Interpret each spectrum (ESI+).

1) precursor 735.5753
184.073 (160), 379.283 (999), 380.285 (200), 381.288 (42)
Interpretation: Ion formula C42H80NaO8+; adduct and structure open. Class: Glycerolipids. Confidence 0.95. It comes off at 10.1 min.
Peaks:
- 184.073: C9H12O4+•

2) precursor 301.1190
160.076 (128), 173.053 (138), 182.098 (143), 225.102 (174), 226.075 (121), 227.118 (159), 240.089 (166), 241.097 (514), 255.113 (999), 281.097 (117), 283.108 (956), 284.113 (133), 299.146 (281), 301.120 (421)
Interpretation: Ion formula C16H17N2O4+; adduct and structure open. Confidence 0.99. It comes off at 4.1 min.
Peaks:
- 160.076: C10H10NO+
- 225.102: C14H13N2O+ (C2H4O3 lost)
- 226.075: C13H10N2O2+•
- 227.118: C14H15N2O+ (C2H2O3 lost)
- 240.089: C14H12N2O2+•
- 241.097: C14H13N2O2+ (C2H4O2 lost)
- 255.113: C15H15N2O2+ (CH2O2 lost)
- 283.108: C16H15N2O3+ (H2O lost)
- 301.120: C16H17N2O4+ precursor

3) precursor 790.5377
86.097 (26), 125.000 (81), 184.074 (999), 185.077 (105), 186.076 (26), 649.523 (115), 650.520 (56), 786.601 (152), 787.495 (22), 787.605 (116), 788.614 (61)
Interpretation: Ion formula C45H77NO8P+; adduct and structure open. Class: Glycerophospholipids. Confidence 0.99. It comes off at 13.0 min.
Peaks:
- 125.000: C2H6O4P+
- 184.074: C5H15NO4P+
- 649.523: C43H69O4+

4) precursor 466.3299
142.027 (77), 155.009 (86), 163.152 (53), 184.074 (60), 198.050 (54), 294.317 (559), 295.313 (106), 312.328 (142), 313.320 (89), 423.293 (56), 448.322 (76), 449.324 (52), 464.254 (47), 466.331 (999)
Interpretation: Ion formula C23H49NO6P+; adduct and structure open. Class: Glycerophospholipids. Confidence 0.95. It comes off at 8.9 min.
Peaks:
- 142.027: C2H9NO4P+
- 184.074: C5H15NO4P+
- 294.317: C20H40N+
- 312.328: C20H42NO+
- 466.331: C23H49NO6P+ precursor

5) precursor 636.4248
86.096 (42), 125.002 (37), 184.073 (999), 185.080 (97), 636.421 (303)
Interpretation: Ion formula C32H63NO9P+; adduct and structure open. Class: Glycerophospholipids. Confidence 0.99. It comes off at 9.0 min.
Peaks:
- 86.096: C5H12N+
- 184.073: C5H15NO4P+
- 636.421: C32H63NO9P+ precursor

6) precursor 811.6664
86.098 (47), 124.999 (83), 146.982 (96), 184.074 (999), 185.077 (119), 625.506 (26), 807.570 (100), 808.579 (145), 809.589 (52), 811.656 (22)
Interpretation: Likely formula C47H91N2O6P ([M+H]+, ion C47H92N2O6P+). Class: Sphingolipids. Confidence 0.98. It comes off at 14.5 min.
Peaks:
- 184.074: C5H15NO4P+

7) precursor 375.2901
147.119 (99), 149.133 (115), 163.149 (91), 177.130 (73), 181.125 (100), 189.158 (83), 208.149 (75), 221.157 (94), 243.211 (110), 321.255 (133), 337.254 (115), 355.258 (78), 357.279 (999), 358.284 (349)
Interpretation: Ion formula C24H39O3+; adduct and structure open. Class: Steroids and steroid derivatives. Confidence 1.00. It comes off at 7.1 min.
Peaks:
- 149.133: C11H17+
- 163.149: C12H19+
- 243.211: C18H27+
- 357.279: C24H37O2+ (H2O lost)

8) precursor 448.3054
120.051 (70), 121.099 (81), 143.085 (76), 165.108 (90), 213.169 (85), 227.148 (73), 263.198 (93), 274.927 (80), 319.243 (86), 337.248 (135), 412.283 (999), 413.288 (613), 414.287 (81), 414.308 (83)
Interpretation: Ion formula C26H42NO5+; adduct and structure open. Class: Steroids and steroid derivatives. Confidence 0.99. It comes off at 5.2 min.
Peaks:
- 319.243: C24H31+
- 412.283: C26H38NO3+ (2 H2O lost)

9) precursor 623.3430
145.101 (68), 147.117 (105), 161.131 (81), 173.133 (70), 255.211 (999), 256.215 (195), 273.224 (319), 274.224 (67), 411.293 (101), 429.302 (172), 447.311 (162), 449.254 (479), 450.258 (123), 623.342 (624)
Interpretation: Likely formula C33H50O11 ([M+H]+, ion C33H51O11+). Class: Steroids and steroid derivatives. Confidence 0.92. It comes off at 6.7 min.
Structure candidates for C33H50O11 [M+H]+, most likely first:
- CC1C2C(CC3C4CCC5CC(OC6OC(C(=O)O)C(O)C(O)C6O)CCC5(C)C4CCC32C)OC12CCC(C(=O)O)CO2 (in silico) (0.14)
- none of these (0.86)
Peaks:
- 145.101: C11H13+
- 147.117: C11H15+
- 173.133: C13H17+
- 255.211: C19H27+
- 429.302: C27H41O4+
- 447.311: C27H43O5+
- 449.254: C25H37O7+
- 623.342: C33H51O11+ precursor

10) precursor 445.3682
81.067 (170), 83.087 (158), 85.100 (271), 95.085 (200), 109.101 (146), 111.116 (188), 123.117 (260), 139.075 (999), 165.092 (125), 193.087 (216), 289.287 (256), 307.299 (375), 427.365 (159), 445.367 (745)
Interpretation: Ion formula C29H49O3+; adduct and structure open. Confidence 0.95. It comes off at 12.4 min.
Peaks:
- 95.085: C7H11+
- 109.101: C8H13+
- 111.116: C8H15+
- 123.117: C9H15+
- 139.075: C8H11O2+
- 193.087: C11H13O3+
- 307.299: C21H39O+
- 445.367: C29H49O3+ precursor

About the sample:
Sample origin: Homo sapiens
Instrument: maXis 4G
Study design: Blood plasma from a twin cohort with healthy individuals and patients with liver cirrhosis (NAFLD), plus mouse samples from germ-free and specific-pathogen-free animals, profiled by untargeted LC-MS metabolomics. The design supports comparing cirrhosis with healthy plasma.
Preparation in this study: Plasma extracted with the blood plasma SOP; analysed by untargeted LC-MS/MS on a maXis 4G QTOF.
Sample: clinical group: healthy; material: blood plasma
Study: Nobel twin study blood plasma
